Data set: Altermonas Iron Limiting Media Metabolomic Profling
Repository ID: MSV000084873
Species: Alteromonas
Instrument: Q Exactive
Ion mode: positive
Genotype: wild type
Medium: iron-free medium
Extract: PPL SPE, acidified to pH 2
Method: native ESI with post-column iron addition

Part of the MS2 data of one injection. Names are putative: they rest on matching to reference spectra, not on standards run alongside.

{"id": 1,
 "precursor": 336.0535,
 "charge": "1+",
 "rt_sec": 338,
 "ms2": [[318.043, 100, "C15H12NO5S+ (H2O lost)"], [300.032, 17, "C15H10NO4S+ (2 H2O lost)"], [230.045, 12, "C12H8NO4+ (C3H6O2S lost)"], [240.011, 10], [268.006, 7], [336.053, 6, "precursor"], [218.045, 4, "C11H8NO4+ (C4H6O2S lost)"], [258.021, 4], [102.055, 4], [200.034, 3]]}
-> Likely formula C15H13NO6S ([M+H]+, ion C15H14NO6S+). Class: Carboxylic acids and derivatives. (p = 0.94)

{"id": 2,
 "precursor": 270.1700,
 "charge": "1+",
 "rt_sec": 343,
 "ms2": [[192.138, 100, "C12H18NO+ (C2H6O3 lost)"], [238.144, 70, "C13H20NO3+ (CH4O lost)"], [210.149, 41, "C12H20NO2+ (C2H4O2 lost)"], [136.076, 8, "C8H10NO+ (C6H14O3 lost)"], [164.143, 6, "C11H18N+ (C3H6O4 lost)"], [95.086, 3], [108.081, 2], [93.070, 2], [139.076, 2]]}
-> Ion formula C14H24NO4+; adduct and structure open. (p = 0.99)

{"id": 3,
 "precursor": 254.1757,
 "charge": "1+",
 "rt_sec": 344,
 "ms2": [[208.170, 100, "C13H22NO+ (CH2O2 lost)"], [254.175, 13, "precursor"], [152.107, 10, "C9H14NO+ (C5H10O2 lost)"], [180.175, 6, "C12H22N+ (C2H2O3 lost)"], [140.107, 4, "C8H14NO+ (C6H10O2 lost)"], [213.160, 4], [194.081, 3], [208.118, 2]]}
-> Likely formula C14H23NO3 ([M+H]+, ion C14H24NO3+). Class: Carboxylic acids and derivatives. (p = 0.87).
Candidates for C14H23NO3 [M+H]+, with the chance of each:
CC(C)C1CC(C2CC(C(C)C)C(=O)O2)NC1=O, p=0.11
CC(C)CC(NC1=CC(=O)CC(C)(C)C1)C(=O)O (in silico), p=0.03
not listed, p=0.86

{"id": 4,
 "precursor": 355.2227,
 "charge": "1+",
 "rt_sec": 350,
 "ms2": [[196.133, 100, "C11H18NO2+ (C7H13NO3 lost)"], [128.071, 18, "C6H10NO2+"], [210.149, 17, "C12H20NO2+ (C6H11NO3 lost)"], [309.217, 14, "C17H29N2O3+ (CH2O2 lost)"], [150.128, 11, "C10H16N+"], [86.097, 8, "C5H12N+"], [142.086, 6, "C7H12NO2+"], [82.066, 2], [140.070, 2], [264.196, 2]]}
-> Likely formula C18H30N2O5 ([M+H]+, ion C18H31N2O5+). Class: Carboxylic acids and derivatives. (p = 0.93)

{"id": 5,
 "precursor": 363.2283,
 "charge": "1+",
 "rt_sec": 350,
 "ms2": [[120.081, 100, "C8H10N+"], [86.097, 49, "C5H12N+"], [204.138, 41, "C13H18NO+ (C7H13NO3 lost)"], [232.133, 16, "C14H18NO2+ (C6H13NO2 lost)"], [132.102, 10, "C6H14NO2+"], [166.086, 8, "C9H12NO2+ (C11H19NO2 lost)"], [118.086, 6], [105.034, 4], [170.154, 3, "C10H20NO+ (C10H11NO3 lost)"], [91.055, 2, "C7H7+"]]}
-> Level 3: related to the [M+H]+ ion of Phe-C6:0, CCCCCC(=O)NC(Cc1ccccc1)C(=O)O, with +C5H9NO (+99.0684 Da). (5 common, 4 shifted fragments) Formula C20H30N2O4, [M+H]+. The link is tentative.

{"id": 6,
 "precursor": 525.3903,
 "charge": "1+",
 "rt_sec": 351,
 "ms2": [[426.300, 100, "C27H40NO3+ (C2H13NO3 lost)"], [337.252, 49], [444.311, 38, "C27H42NO4+ (C2H11NO2 lost)"], [319.242, 27], [90.055, 25, "C3H8NO2+"], [480.332, 13, "C27H46NO6+ (C2H7N lost)"], [209.133, 12, "C16H17+"], [462.321, 11, "C27H44NO5+ (C2H9NO lost)"], [227.143, 9, "C16H19O+"], [172.096, 8, "C8H14NO3+"]]}
-> Ion formula C29H53N2O6+; adduct and structure open. Class: Steroids and steroid derivatives. (p = 0.99)

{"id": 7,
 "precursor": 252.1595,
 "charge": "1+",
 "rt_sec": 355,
 "ms2": [[206.154, 100, "C13H20NO+ (CH2O2 lost)"], [150.091, 61, "C9H12NO+ (C5H10O2 lost)"], [196.097, 46, "C10H14NO3+ (C4H8 lost)"], [211.144, 37], [140.107, 35, "C8H14NO+ (C6H8O2 lost)"], [252.159, 29, "precursor"], [224.164, 19, "C13H22NO2+ (CO lost)"], [164.107, 8, "C10H14NO+ (C4H8O2 lost)"], [88.040, 8, "C3H6NO2+ (C11H16O lost)"], [86.097, 5, "C5H12N+ (C9H10O3 lost)"]]}
-> Ion formula C14H22NO3+; adduct and structure open. (p = 0.99)

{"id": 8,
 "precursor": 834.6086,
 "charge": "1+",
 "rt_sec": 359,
 "ms2": [[355.263, 100, "C24H35O2+"], [373.273, 63, "C24H37O3+"], [426.321, 15, "C24H44NO5+"], [337.252, 7, "C24H33O+"], [319.241, 5, "C24H31+"], [391.283, 4], [245.154, 3], [241.195, 2]]}
-> Ion formula C48H84NO10+; adduct and structure open. (p = 0.95)

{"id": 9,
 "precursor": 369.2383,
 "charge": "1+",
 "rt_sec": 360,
 "ms2": [[210.149, 100, "C12H20NO2+ (C7H13NO3 lost)"], [224.165, 93, "C13H22NO2+ (C6H11NO3 lost)"], [139.075, 85, "C8H11O2+"], [111.081, 80, "C7H11O+"], [206.154, 74, "C13H20NO+ (C6H13NO4 lost)"], [86.097, 65, "C5H12N+"], [351.228, 53, "C19H31N2O4+ (H2O lost)"], [295.166, 37, "C15H23N2O4+ (C4H10O lost)"], [140.107, 27, "C8H14NO+"], [196.096, 26, "C10H14NO3+ (C9H19NO2 lost)"]]}
-> Ion formula C19H33N2O5+; adduct and structure open. Class: Carboxylic acids and derivatives. (p = 0.98)

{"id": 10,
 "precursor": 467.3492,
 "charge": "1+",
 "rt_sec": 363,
 "ms2": [[414.300, 100, "C26H40NO3+ (2 H2O + NH3 lost)"], [339.268, 18, "C24H35O+ (C2H12N2O4 lost)"], [432.311, 18, "C26H42NO4+ (H2O + NH3 lost)"], [321.258, 13, "C24H33+ (C2H14N2O5 lost)"], [201.163, 8, "C15H21+"], [76.040, 7, "C2H6NO2+"], [158.081, 7, "C7H12NO3+"], [215.179, 6, "C16H23+"], [175.148, 5, "C13H19+"], [189.164, 5, "C14H21+"]]}
-> Tentative: Glycoursodeoxycholic acid (C26H43NO5, [M+NH4]+), CC(CCC(=O)NCC(=O)O)C1CCC2C3C(O)CC4CC(O)CCC4(C)C3CCC12C, or a close isomer.

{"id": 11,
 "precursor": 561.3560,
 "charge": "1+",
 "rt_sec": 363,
 "ms2": [[462.267, 100, "C26H40NO4S+ (C2H13NO3 lost)"], [337.253, 41, "C16H37N2O3S+"], [480.278, 23, "C26H42NO5S+ (C2H11NO2 lost)"], [319.242, 20, "C16H35N2O2S+"], [126.022, 18, "C2H8NO3S+"], [209.132, 11], [227.143, 9, "C16H19O+"], [208.064, 7, "C7H14NO4S+"], [498.289, 7, "C26H44NO6S+ (C2H9NO lost)"], [561.356, 6, "precursor"]]}
-> Likely formula C28H49NO7S ([M+NH4]+, ion C28H53N2O7S+). (p = 0.73)

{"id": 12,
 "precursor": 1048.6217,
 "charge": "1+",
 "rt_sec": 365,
 "ms2": [[462.267, 100], [337.253, 36], [480.278, 29], [498.289, 18], [319.242, 16], [126.022, 13, "C2H8NO3S+"], [209.132, 10], [227.144, 9, "C16H19O+"], [516.298, 8], [213.164, 4, "C16H21+"]]}
-> Ion formula C52H94N3O14S2+; adduct and structure open. This ion alone may not settle the call. (p = 0.90)

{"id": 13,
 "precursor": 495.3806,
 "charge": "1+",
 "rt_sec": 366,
 "ms2": [[414.300, 100, "C26H40NO3+ (C2H11NO2 lost)"], [339.268, 18], [321.258, 13], [432.311, 13, "C26H42NO4+ (C2H9NO lost)"], [450.321, 7, "C26H44NO5+ (C2H7N lost)"], [76.040, 7, "C2H6NO2+"], [215.179, 6, "C16H23+"], [211.148, 4, "C16H19+"], [135.117, 3], [161.133, 3]]}
-> Likely formula C28H47NO5 ([M+NH4]+, ion C28H51N2O5+). Class: Steroids and steroid derivatives. (p = 0.73).
Candidates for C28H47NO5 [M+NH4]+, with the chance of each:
CCOC(=O)CNC(=O)CCC(C)C1CCC2C3CCC4CC(O)CCC4(C)C3CC(O)C12C, p=0.06
CCOC(=O)CNC(=O)CCC(C)C1CCC2C3C(O)CC4CC(O)CCC4(C)C3CCC12C, p=0.06
CCOC1CCC2(C)C(C1)CC(O)C1C2CCC2(C)C(C(C)CCC(=O)NCC(=O)O)CCC12 (in silico), p=0.03
not listed, p=0.85

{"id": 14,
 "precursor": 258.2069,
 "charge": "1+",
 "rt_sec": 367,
 "ms2": [[226.180, 100, "C13H24NO2+ (CH4O lost)"], [223.169, 25, "C14H23O2+ (H2O + NH3 lost)"], [163.148, 21, "C12H19+ (C2H9NO3 lost)"], [180.175, 19, "C12H22N+ (C2H6O3 lost)"], [241.179, 15, "C14H25O3+ (NH3 lost)"], [181.159, 11, "C12H21O+ (C2H7NO2 lost)"], [187.148, 10, "C14H19+ (H9NO3 lost)"], [81.070, 9, "C6H9+ (C8H19NO3 lost)"], [173.133, 9, "C13H17+ (CH11NO3 lost)"], [95.086, 8, "C7H11+ (C7H17NO3 lost)"]]}
-> Ion formula C14H28NO3+; adduct and structure open. (p = 1.00)

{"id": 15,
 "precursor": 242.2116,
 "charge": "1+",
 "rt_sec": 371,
 "ms2": [[242.211, 100, "precursor"], [210.185, 27, "C13H24NO+ (CH4O lost)"], [95.086, 23, "C7H11+ (C7H17NO2 lost)"], [81.070, 14, "C6H9+ (C8H19NO2 lost)"], [109.101, 13, "C8H13+ (C6H15NO2 lost)"], [175.148, 12, "C13H19+ (CH9NO2 lost)"], [83.086, 9, "C6H11+ (C8H17NO2 lost)"], [225.185, 9, "C14H25O2+ (NH3 lost)"], [133.101, 7, "C10H13+ (C4H15NO2 lost)"], [93.070, 7, "C7H9+ (C7H19NO2 lost)"]]}
-> Ion formula C14H28NO2+; adduct and structure open. (p = 1.00)

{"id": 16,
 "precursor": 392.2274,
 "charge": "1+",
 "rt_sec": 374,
 "ms2": [[215.128, 100, "C11H19O4+ (C7H15NO4 lost)"], [143.070, 53, "C7H11O3+"], [111.044, 51, "C6H7O2+"], [161.081, 38, "C7H13O4+"], [115.076, 24, "C6H11O2+"], [129.055, 13, "C6H9O3+"], [86.097, 9], [183.101, 8, "C10H15O3+"], [361.185, 8, "C17H29O8+ (CH5N lost)"], [178.092, 7]]}
-> Likely formula C18H30O8 ([M+NH4]+, ion C18H34NO8+). (p = 0.99).
Candidates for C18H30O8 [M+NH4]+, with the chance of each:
COC(=O)CCCCC(=O)OCCCCOC(=O)CCCCC(=O)OC, p=0.31
not listed, p=0.69

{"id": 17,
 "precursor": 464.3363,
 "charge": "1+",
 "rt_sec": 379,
 "ms2": [[428.316, 100, "C27H42NO3+ (2 H2O lost)"], [90.056, 59, "C3H8NO2+"], [339.268, 40, "C24H35O+ (C3H11NO4 lost)"], [321.258, 32, "C24H33+ (C3H13NO5 lost)"], [215.181, 12, "C16H23+"], [135.117, 11, "C10H15+"], [161.132, 10, "C12H17+"], [211.148, 9, "C16H19+"], [107.086, 9, "C8H11+"], [172.097, 8, "C8H14NO3+"]]}
-> [M+H]+ of Ala-DCA (C27H45NO5); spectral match. CC(NC(=O)CCC(C)C1CCC2C3CCC4CC(O)CCC4(C)C3CC(O)C12C)C(=O)O Ambiguous: Ala-HDCA (CC(NC(=O)CCC(C)C1CCC2C3CC(O)C4CC(O)CCC4(C)C3CCC12C)C(=O)O) fits too.

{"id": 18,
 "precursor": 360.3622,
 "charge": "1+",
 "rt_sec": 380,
 "ms2": [[360.362, 100, "precursor"], [91.055, 33, "C7H7+"], [268.300, 24, "C18H38N+ (C7H8 lost)"], [105.034, 2], [163.075, 1], [86.097, 1], [279.232, 1], [308.348, 1], [177.088, 1], [137.023, 1]]}
-> Cetalkonium, CCCCCCCCCCCCCCCC[N+](C)(C)Cc1ccccc1 or a close isomer (C25H46N, [M]+). Class: Benzene and substituted derivatives. (p = 0.93).
Candidates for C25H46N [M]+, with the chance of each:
Cetalkonium, CCCCCCCCCCCCCCCC[N+](C)(C)Cc1ccccc1, p=0.93
not listed, p=0.07

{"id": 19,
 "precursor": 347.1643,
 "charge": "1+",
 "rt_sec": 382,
 "ms2": [[105.034, 100, "C7H5O+"], [347.164, 42, "precursor"], [105.070, 40, "C8H9+"], [329.154, 24, "C23H21O2+ (H2O lost)"], [209.096, 11, "C15H13O+ (C8H10O2 lost)"], [163.073, 8], [225.091, 6, "C15H13O2+ (C8H10O lost)"], [95.049, 4, "C6H7O+"], [117.070, 4, "C9H9+"], [91.055, 4]]}
-> Ion formula C23H23O3+; adduct and structure open. (p = 0.99)

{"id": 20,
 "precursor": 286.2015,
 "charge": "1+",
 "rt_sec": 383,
 "ms2": [[195.138, 100, "C12H19O2+ (C3H9NO2 lost)"], [269.175, 84, "C15H25O4+ (NH3 lost)"], [86.097, 32], [245.129, 22], [109.101, 9, "C8H13+ (C7H15NO4 lost)"], [245.185, 8], [135.080, 8, "C9H11O+ (C6H17NO3 lost)"], [251.200, 7], [193.158, 7, "C13H21O+ (C2H7NO3 lost)"], [149.133, 7, "C11H17+ (C4H11NO4 lost)"]]}
-> Ion formula C15H28NO4+; adduct and structure open. (p = 1.00)
